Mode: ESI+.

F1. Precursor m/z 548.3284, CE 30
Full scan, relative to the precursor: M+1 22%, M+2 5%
59.050=22
73.029=999 (C3H5O2+)
73.066=22
87.044=55 (C4H7O2+)
89.060=667 (C4H9O2+)
107.071=28
117.055=33
130.086=22
133.086=353
161.082=23
177.113=130 (C8H17O4+)
205.108=91 (C9H17O5+)
221.138=30
249.134=43 (C11H21O6+)
459.282=21
503.308=110 (C22H47O12+)
531.302=198 (C23H47O13+)
532.306=32
548.330=244 (C23H50NO13+ precursor)
-> Likely formula C23H46O13 ([M+NH4]+, ion C23H50NO13+). Likely class: Carboxylic acids and derivatives. Observed at 7.6 min.
Candidates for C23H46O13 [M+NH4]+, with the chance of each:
  O=COCCOCCOCCOCCOCCOCCOCCOCCOCCOCCOCCO (in silico) (0.20)
  something else (0.80)

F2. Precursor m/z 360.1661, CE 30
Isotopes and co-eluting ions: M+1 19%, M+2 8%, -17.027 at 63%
87.044=27
89.060=38
149.024=158 (C8H5O3+)
193.050=999 (C10H9O4+)
194.054=36
237.076=975
238.080=38
343.139=75 (C16H23O8+)
-> Likely formula C16H22O8 ([M+NH4]+, ion C16H26NO8+). Likely class: Benzene and substituted derivatives. Observed at 8.0 min.
Candidates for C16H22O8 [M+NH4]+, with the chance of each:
  O=C(OCCO)c1ccc(C(=O)OCCOCCOCCO)cc1 (0.45)
  bis[2-(2-hydroxyethoxy)ethyl] benzene-1,4-dicarboxylate, O=C(OCCOCCO)c1ccc(C(=O)OCCOCCO)cc1 (0.22)
  bis[2-(2-hydroxyethoxy)ethyl] benzene-1,2-dicarboxylate, O=C(OCCOCCO)c1ccccc1C(=O)OCCOCCO (0.07)
  bis[2-(2-hydroxyethoxy)ethyl] benzene-1,3-dicarboxylate, O=C(OCCOCCO)c1cccc(C(=O)OCCOCCO)c1 (0.05)
  something else (0.21)

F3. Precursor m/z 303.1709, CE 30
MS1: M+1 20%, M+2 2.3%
120.081=22
124.076=245 (C7H10NO+)
138.092=56 (C8H12NO+)
180.102=999 (C10H14NO2+)
181.106=45
303.171=86 (C17H23N2O3+ precursor)
-> Ion formula probably C17H23N2O3+. Observed at 8.0 min.

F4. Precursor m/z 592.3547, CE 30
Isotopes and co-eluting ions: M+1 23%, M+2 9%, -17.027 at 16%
59.050=24
73.029=999 (C3H5O2+)
73.066=30
87.044=60 (C4H7O2+)
89.060=569 (C4H9O2+)
103.039=21
131.071=28
133.086=270
175.097=21
177.112=105 (C8H17O4+)
205.108=68 (C9H17O5+)
249.134=24
283.177=21
547.334=45 (C24H51O13+)
575.328=136 (C25H51O14+)
576.331=28
592.355=222 (C25H54NO14+ precursor)
-> Likely formula C25H50O14 ([M+NH4]+, ion C25H54NO14+). Likely class: Carboxylic acids and derivatives. Observed at 7.8 min.
Candidates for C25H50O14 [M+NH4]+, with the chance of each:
  O=COCCOCCOCCOCCOCCOCCOCCOCCOCCOCCOCCOCCO (in silico) (0.19)
  COC(=O)COCCOCCOCCOCCOCCOCCOCCOCCOCCOCCOCCO (0.05)
  O=C(O)CCOCCOCCOCCOCCOCCOCCOCCOCCOCCOCCOCCO (0.04)
  something else (0.72)

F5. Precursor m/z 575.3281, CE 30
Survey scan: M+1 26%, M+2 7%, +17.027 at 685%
73.029=999 (C3H5O2+)
73.065=22
87.044=68 (C4H7O2+)
89.060=564 (C4H9O2+)
117.055=50 (C5H9O3+)
131.070=21
133.086=326
161.081=29
177.113=119 (C8H17O4+)
205.108=85 (C9H17O5+)
249.133=23
547.331=25
575.328=22 (C25H51O14+ precursor)
-> Ion formula C25H51O14+; adduct and structure open. Likely class: Carboxylic acids and derivatives. Observed at 7.9 min.

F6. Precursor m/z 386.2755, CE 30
59.050=728 (C3H7O+)
73.029=175 (C3H5O2+)
80.055=81
87.044=699 (C4H7O2+)
89.060=999 (C4H9O2+)
102.068=83
103.039=345 (C4H7O3+)
103.076=74 (C5H11O2+)
117.091=190 (C6H13O2+)
131.071=97 (C6H11O3+)
133.086=465
155.099=44
175.133=44 (C9H19O3+)
177.113=213 (C8H17O4+)
195.123=202 (C8H19O5+)
221.140=81
253.165=82 (C11H25O6+)
263.128=45
311.207=58 (C14H31O7+)
360.208=68
369.250=335 (C17H37O8+)
369.727=58
-> Likely formula C17H36O8 ([M+NH4]+, ion C17H40NO8+). Likely class: Organooxygen compounds. Observed at 7.6 min.
Candidates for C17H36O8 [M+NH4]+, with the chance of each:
  CC(CO)OCC(C)OCC(C)OCCOCCOCCOCCO (in silico) (0.15)
  CCCOCCOCCOCCOCCOCCOCCOCCO (0.04)
  something else (0.81)

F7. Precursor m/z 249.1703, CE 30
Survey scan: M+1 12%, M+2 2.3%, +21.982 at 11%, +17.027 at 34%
57.034=173 (C3H5O+)
59.050=999 (C3H7O+)
68.031=149
68.035=54
69.071=53 (C5H9+)
72.082=73
75.045=145 (C3H7O2+)
97.065=177 (C6H9O+)
101.075=26
115.076=751 (C6H11O2+)
116.080=28
117.091=86 (C6H13O2+)
161.097=38
-> Likely formula C12H24O5 ([M+H]+, ion C12H25O5+). Likely class: Organooxygen compounds. Observed at 7.4 min.

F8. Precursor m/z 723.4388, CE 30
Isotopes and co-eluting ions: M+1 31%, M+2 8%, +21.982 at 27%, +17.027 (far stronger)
73.065=27
87.044=251 (C4H7O2+)
89.060=999 (C4H9O2+)
103.039=303 (C4H7O3+)
107.071=32
117.091=24
130.087=32
131.071=66 (C6H11O3+)
133.086=561
147.066=33
175.097=39
177.112=227 (C8H17O4+)
221.139=50 (C10H21O5+)
283.174=22
689.362=23
707.369=29
723.440=56 (C32H67O17+ precursor)
-> C32H66O17, seen as [M+H]+; assigned to HO-PEG16-OH, OCCOCCOCCOCCOCCOCCOCCOCCOCCOCCOCCOCCOCCOCCOCCOCCO. Likely class: Organooxygen compounds. Observed at 7.8 min.
Candidates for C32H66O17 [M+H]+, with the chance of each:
  HO-PEG16-OH, OCCOCCOCCOCCOCCOCCOCCOCCOCCOCCOCCOCCOCCOCCOCCOCCO (0.93)
  something else (0.07)

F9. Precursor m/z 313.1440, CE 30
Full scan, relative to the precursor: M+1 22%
55.019=27
103.054=66 (C8H7+)
105.070=58 (C8H9+)
107.049=40 (C7H7O+)
121.065=207 (C8H9O+)
123.044=999 (C7H7O2+)
124.047=44
131.049=171 (C9H7O+)
133.065=524 (C9H9O+)
137.060=690 (C8H9O2+)
138.063=27
145.065=99 (C10H9O+)
149.060=772 (C9H9O2+)
150.064=42
151.076=50 (C9H11O2+)
157.065=55 (C11H9O+)
163.040=47
163.076=165 (C10H11O2+)
189.091=31 (C12H13O2+)
263.108=34 (C18H15O2+)
281.118=160 (C18H17O3+)
313.144=440 (C19H21O4+ precursor)
-> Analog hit: Secoisolariciresinol | COc1cc(CC(CO)C(CO)Cc2ccc(O)c(OC)c2)ccc1O | [M+H-2H2O]+ | delta -14.0157 | -CH2. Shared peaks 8, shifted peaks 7. That gives C19H21O4+. Treat the relationship as a lead only. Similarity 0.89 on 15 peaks. Observed at 7.7 min.

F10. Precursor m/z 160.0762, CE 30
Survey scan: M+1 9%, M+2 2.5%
55.935=24
72.938=24
75.027=26
113.964=55
115.980=65
117.057=65
118.065=999 (C8H8N+)
130.066=52 (C9H8N+)
131.073=58
131.974=262
132.081=390 (C9H10N+)
133.990=47
137.987=50
149.986=171
160.076=319 (C10H10NO+ precursor)
-> Ion formula C10H10NO+; adduct and structure open. Likely class: Indoles and derivatives. Possibly formed in the source. Observed at 7.5 min.

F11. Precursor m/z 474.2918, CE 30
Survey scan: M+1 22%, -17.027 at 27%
59.050=39
87.044=999 (C4H7O2+)
89.060=250 (C4H9O2+)
103.039=80 (C4H7O3+)
131.071=26
133.086=130
175.061=31
177.113=42 (C8H17O4+)
457.267=170 (C20H41O11+)
458.268=21
474.294=85 (C20H44NO11+ precursor)
-> Likely formula C20H40O11 ([M+NH4]+, ion C20H44NO11+). Likely class: Organooxygen compounds. Observed at 7.5 min.
Candidates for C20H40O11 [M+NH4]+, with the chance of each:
  CC(=O)OCCOCCOCCOCCOCCOCCOCCOCCOCCO (in silico) (0.23)
  something else (0.77)

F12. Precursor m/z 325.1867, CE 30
58.042=40
59.050=150 (C3H7O+)
73.029=242 (C3H5O2+)
80.055=109
87.044=854 (C4H7O2+)
89.060=999 (C4H9O2+)
102.068=102
103.039=490 (C4H7O3+)
103.076=78 (C5H11O2+)
109.057=114
129.055=178 (C6H9O3+)
130.065=262
131.070=138 (C6H11O3+)
133.086=509
147.065=66 (C6H11O4+)
153.084=58
155.100=64
163.040=63 (C9H7O3+)
175.096=77 (C8H15O4+)
177.113=172 (C8H17O4+)
199.126=54
221.139=42 (C10H21O5+)
-> Likely formula C14H28O8 ([M+H]+, ion C14H29O8+). Observed at 7.5 min.
Candidates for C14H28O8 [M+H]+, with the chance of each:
  CCOC(=O)COCCOCCOCCOCCOCCO (0.06)
  CCOCCOC(=O)COCCOCCOCCOCCO (in silico) (0.06)
  formylmethyl hexaethylene glycol, O=CCOCCOCCOCCOCCOCCOCCO (0.06)
  COC(=O)CCOCCOCCOCCOCCOCCO (0.05)
  something else (0.77)

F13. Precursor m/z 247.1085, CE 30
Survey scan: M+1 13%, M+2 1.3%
50.914=22
67.953=22
88.040=25 (C3H6NO2+)
98.985=31
130.065=264 (C9H8N+ indolylmethyl (quinolinium))
132.081=119 (C9H10N+)
144.081=59 (C10H10N+)
146.060=218 (C9H8NO+)
159.092=999 (C10H11N2+ tryptophan immonium)
160.076=36 (C10H10NO+)
160.096=43
170.060=130 (C11H8NO+)
183.093=24
184.076=28 (C12H10NO+)
187.087=121 (C11H11N2O+)
188.071=882 (C11H10NO2+)
189.073=36
201.103=661 (C12H13N2O+)
202.106=31
205.098=157 (C11H13N2O2+)
211.086=31 (C13H11N2O+)
229.098=70 (C13H13N2O2+)
-> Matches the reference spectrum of N-Acetyltryptophan. Formula C13H14N2O3, ion [M+H]+, structure CC(=O)NC(Cc1c[nH]c2ccccc12)C(=O)O. Belongs to Carboxylic acids and derivatives. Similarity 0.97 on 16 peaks. Observed at 7.5 min.

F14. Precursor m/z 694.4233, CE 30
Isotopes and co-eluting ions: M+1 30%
67.879=125
86.061=60
86.928=23
87.044=194 (C4H7O2+)
89.060=480 (C4H9O2+)
103.039=450 (C4H7O3+)
113.060=34 (C6H9O2+)
131.070=36 (C6H11O3+)
133.086=261
147.066=89 (C6H11O4+)
177.112=95 (C8H17O4+)
191.092=47 (C8H15O5+)
235.119=28 (C10H19O6+)
300.183=31
631.356=77 (C28H55O15+)
649.364=83 (C28H57O16+)
694.424=999 (C30H64NO16+ precursor)
-> Likely formula C30H60O16 ([M+NH4]+, ion C30H64NO16+). Likely class: Carboxylic acids and derivatives. Observed at 7.5 min.
Candidates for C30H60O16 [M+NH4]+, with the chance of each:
  CCOC(=O)COCCOCCOCCOCCOCCOCCOCCOCCOCCOCCOCCOCCOCCO (in silico) (0.11)
  COCCOCCOCCOCCOCCOCCOCCOCCOCCOCCOCCOCCOCCOCC(=O)OC (0.04)
  something else (0.85)

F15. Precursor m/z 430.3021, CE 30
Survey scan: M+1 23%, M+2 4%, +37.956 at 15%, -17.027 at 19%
59.050=648 (C3H7O+)
68.098=105
73.029=99 (C3H5O2+)
80.055=69
87.044=519 (C4H7O2+)
89.060=999 (C4H9O2+)
102.068=45
103.039=197 (C4H7O3+)
103.076=41 (C5H11O2+)
113.060=36
117.091=175 (C6H13O2+)
131.070=72 (C6H11O3+)
133.086=507
175.133=49 (C9H19O3+)
177.112=122 (C8H17O4+)
221.139=76 (C10H21O5+)
239.150=202 (C10H23O6+)
243.152=48
297.191=88 (C13H29O7+)
355.233=67 (C16H35O8+)
413.275=256 (C19H41O9+)
413.754=45
-> Likely formula C19H40O9 ([M+NH4]+, ion C19H44NO9+). Likely class: Organooxygen compounds. Observed at 7.9 min.
Candidates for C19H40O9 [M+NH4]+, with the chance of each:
  CC(CO)OCC(C)OCC(C)OCCOCCOCCOCCOCCO (in silico) (0.15)
  something else (0.85)

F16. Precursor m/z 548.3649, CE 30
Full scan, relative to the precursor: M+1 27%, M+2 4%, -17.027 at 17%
59.050=201 (C3H7O+)
70.066=32
73.029=74 (C3H5O2+)
87.044=137 (C4H7O2+)
89.060=999 (C4H9O2+)
90.063=29
103.076=34
107.071=32
117.055=156 (C5H9O3+)
130.086=39
131.070=22
133.086=554
134.089=27
175.098=32
177.112=164 (C8H17O4+)
221.140=44 (C10H21O5+)
260.853=25
292.185=21
415.255=167 (C18H39O10+)
473.296=78 (C21H45O11+)
531.343=158
532.344=38
-> Likely formula C24H50O12 ([M+NH4]+, ion C24H54NO12+). Likely class: Organooxygen compounds. Observed at 7.9 min.
Candidates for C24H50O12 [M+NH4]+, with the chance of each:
  CC(CO)OCC(C)OCCOCCOCCOCCOCCOCCOCCOCCOCCO (in silico) (0.09)
  CC(O)COC(C)COCCOCCOCCOCCOCCOCCOCCOCCOCCO (in silico) (0.06)
  something else (0.85)

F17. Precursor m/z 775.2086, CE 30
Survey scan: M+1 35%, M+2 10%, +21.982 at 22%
69.034=82 (C4H5O+)
85.029=26
97.029=41 (C5H5O2+)
123.044=414 (C7H7O2+)
127.039=79 (C6H7O3+)
137.060=21
145.050=24
165.055=700 (C9H9O3+)
166.058=24
287.056=999 (C15H11O6+)
288.059=76
309.097=24
327.110=119
769.124=22
-> Ion formula C36H39O19+; adduct and structure open. Likely class: Flavonoids. Observed at 7.6 min.

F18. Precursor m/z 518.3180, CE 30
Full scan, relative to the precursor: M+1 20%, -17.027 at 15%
87.044=999 (C4H7O2+)
88.048=24
89.060=253 (C4H9O2+)
103.039=59
131.071=22 (C6H11O3+)
133.086=127
175.060=26
177.113=52 (C8H17O4+)
219.123=29 (C10H19O5+)
501.293=142 (C22H45O12+)
502.296=22
518.324=85 (C22H48NO12+ precursor)
-> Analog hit: undecaethylene glycol | OCCOCCOCCOCCOCCOCCOCCOCCOCCOCCOCCO | [M+NH4]+ | delta -2.0157 | -H2. (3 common, 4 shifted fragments) Likely C22H44O12, observed as [M+NH4]+. The link is tentative. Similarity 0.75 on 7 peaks. Observed at 7.8 min.

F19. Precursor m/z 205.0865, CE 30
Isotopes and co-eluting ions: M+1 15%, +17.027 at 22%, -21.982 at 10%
53.895=55
95.085=56
105.070=52 (C8H9+)
116.918=49
129.070=306 (C10H9+)
131.086=114 (C10H11+)
141.070=243 (C11H9+)
146.962=49
147.081=104 (C10H11O+)
149.024=191 (C8H5O3+)
157.065=465 (C11H9O+)
159.081=240 (C11H11O+)
159.117=64
160.053=74
161.060=136 (C10H9O2+)
169.065=237 (C12H9O+)
175.076=999 (C11H11O2+)
176.081=64
176.974=59
177.091=114 (C11H13O2+)
187.075=558 (C12H11O2+)
205.086=761 (C12H13O3+ precursor)
-> Ion formula C12H13O3+; adduct and structure open. Observed at 7.9 min.

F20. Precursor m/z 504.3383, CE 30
59.050=356 (C3H7O+)
73.029=216 (C3H5O2+)
87.044=182 (C4H7O2+)
89.060=999 (C4H9O2+)
103.039=46 (C4H7O3+)
103.076=45 (C5H11O2+)
117.055=918 (C5H9O3+)
130.087=28
131.071=33
133.086=537
161.081=77 (C7H13O4+)
175.097=29
177.112=172 (C8H17O4+)
197.081=29
205.108=39
221.139=41 (C10H21O5+)
249.133=29
283.176=38
371.229=46 (C16H35O9+)
429.270=50 (C19H41O10+)
459.283=29
487.269=260
-> Likely formula C22H46O11 ([M+NH4]+, ion C22H50NO11+). Likely class: Organooxygen compounds. Observed at 7.6 min.
Candidates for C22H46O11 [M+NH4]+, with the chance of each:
  CC(O)COC(C)COCCOCCOCCOCCOCCOCCOCCOCCO (in silico) (0.09)
  CC(CO)OCC(C)OCCOCCOCCOCCOCCOCCOCCOCCO (in silico) (0.05)
  something else (0.86)

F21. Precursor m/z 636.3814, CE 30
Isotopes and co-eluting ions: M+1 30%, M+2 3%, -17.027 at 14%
73.029=999 (C3H5O2+)
73.065=23
87.045=64 (C4H7O2+)
89.060=532 (C4H9O2+)
117.055=20
133.086=251
177.112=94 (C8H17O4+)
205.107=65 (C9H17O5+)
221.139=27
249.134=31
591.363=48
619.354=134 (C27H55O15+)
636.382=260 (C27H58NO15+ precursor)
-> Likely formula C27H54O15 ([M+NH4]+, ion C27H58NO15+). Likely class: Carboxylic acids and derivatives. Observed at 8.1 min.
Candidates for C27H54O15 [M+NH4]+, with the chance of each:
  O=C(O)CCOCCOCCOCCOCCOCCOCCOCCOCCOCCOCCOCCOCCO (0.16)
  O=COCCOCCOCCOCCOCCOCCOCCOCCOCCOCCOCCOCCOCCO (in silico) (0.11)
  COC(=O)COCCOCCOCCOCCOCCOCCOCCOCCOCCOCCOCCOCCO (0.07)
  something else (0.66)

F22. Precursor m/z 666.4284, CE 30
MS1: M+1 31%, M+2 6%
59.050=52
73.029=53
73.066=33 (C4H9O+)
87.044=243 (C4H7O2+)
89.060=999 (C4H9O2+)
90.064=24
103.039=38
103.076=25
107.071=24
113.060=23
117.092=34 (C6H13O2+)
131.071=53
133.086=480
175.098=53
177.112=182 (C8H17O4+)
221.139=40 (C10H21O5+)
397.247=21
591.358=81
631.389=25
649.402=181
650.406=26
666.430=291 (C29H64NO15+ precursor)
-> Level 3: related to the [M+NH4]+ ion of HO-PEG13-OH, OCCOCCOCCOCCOCCOCCOCCOCCOCCOCCOCCOCCOCCO, with +C3H6O (+58.0419 Da). (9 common, 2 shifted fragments) Formula C29H60O15, [M+NH4]+. Treat the relationship as a lead only. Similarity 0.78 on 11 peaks. Observed at 7.9 min.

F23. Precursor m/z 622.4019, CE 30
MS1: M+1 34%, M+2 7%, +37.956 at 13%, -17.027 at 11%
59.050=53
73.029=24
73.066=32 (C4H9O+)
87.044=195 (C4H7O2+)
89.060=999 (C4H9O2+)
103.039=22
103.076=21
107.071=30
131.071=42 (C6H11O3+)
133.086=471
175.097=39 (C8H15O4+)
177.113=173 (C8H17O4+)
221.139=28 (C10H21O5+)
283.178=22
343.166=31
547.333=114 (C24H51O13+)
548.336=23
605.377=169 (C27H57O14+)
606.381=25
622.402=203 (C27H60NO14+ precursor)
-> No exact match. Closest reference: dodecaethylene glycol, OCCOCCOCCOCCOCCOCCOCCOCCOCCOCCOCCOCCO ([M+NH4]+ 564.3590), shifted by +58.0419 (+C3H6O). 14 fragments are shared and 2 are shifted. Likely C27H56O14, observed as [M+NH4]+. The scaffold is a hypothesis. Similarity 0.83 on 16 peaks. Observed at 7.7 min.

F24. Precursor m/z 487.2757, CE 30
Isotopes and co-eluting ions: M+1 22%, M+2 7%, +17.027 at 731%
70.009=20
73.029=999 (C3H5O2+)
86.097=23
87.044=51 (C4H7O2+)
89.060=690 (C4H9O2+)
103.039=29
107.071=27
117.055=57 (C5H9O3+)
130.087=27
133.086=350
137.060=83 (C8H9O2+)
177.055=89 (C10H9O3+)
177.112=128 (C8H17O4+)
205.107=55 (C9H17O5+)
459.281=52 (C20H43O11+)
-> Ion formula probably C21H43O12+. Observed at 7.4 min.

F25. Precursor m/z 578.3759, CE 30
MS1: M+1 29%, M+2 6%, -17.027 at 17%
59.050=56
70.066=30
73.065=32 (C4H9O+)
87.044=183 (C4H7O2+)
89.060=999 (C4H9O2+)
103.039=25
103.075=33 (C5H11O2+)
107.071=23
131.070=43 (C6H11O3+)
133.086=519
175.097=31 (C8H15O4+)
177.112=192 (C8H17O4+)
221.138=38 (C10H21O5+)
353.219=20
503.308=195
561.349=233 (C25H53O13+)
562.352=36
578.376=203 (C25H56NO13+ precursor)
-> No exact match. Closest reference: dodecaethylene glycol, OCCOCCOCCOCCOCCOCCOCCOCCOCCOCCOCCOCCO ([M+NH4]+ 564.3590), shifted by +14.0157 (+CH2). 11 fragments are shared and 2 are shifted. So [M+NH4]+ of C25H52O13. Most simply one more CH2 (methylated form or homolog), position undetermined. The link is tentative. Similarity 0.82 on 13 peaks. Observed at 7.5 min.

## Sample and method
Instrument: Thermo Scientific Q Exactive Plus
MassIVE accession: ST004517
